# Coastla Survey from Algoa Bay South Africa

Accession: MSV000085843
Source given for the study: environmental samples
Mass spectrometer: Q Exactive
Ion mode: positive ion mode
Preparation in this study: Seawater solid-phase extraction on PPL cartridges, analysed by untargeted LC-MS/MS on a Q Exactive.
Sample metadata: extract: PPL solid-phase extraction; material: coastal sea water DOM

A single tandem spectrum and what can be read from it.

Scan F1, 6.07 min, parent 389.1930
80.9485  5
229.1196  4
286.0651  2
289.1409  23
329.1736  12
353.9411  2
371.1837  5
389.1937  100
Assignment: The ion is C20H30NaO6+.
Candidates for C20H30O6 [M+Na]+, with the chance of each: CC=C(C)C(=O)OC1CCC2(C)CC(=O)C(C(C)C(=O)O)CC2C1(C)O 0.09 | CC=CC(CC1C(=O)C=CC1(O)CCCCCCCC(=O)O)OC(C)=O 0.04 | none of these 0.87
Annotated peaks: 389.1937 C20H30NaO6+ precursor | 371.1837 C20H28NaO5+ | 329.1736 C18H26NaO4+ | 289.1409 C15H22NaO4+ | 229.1196 C13H18NaO2+
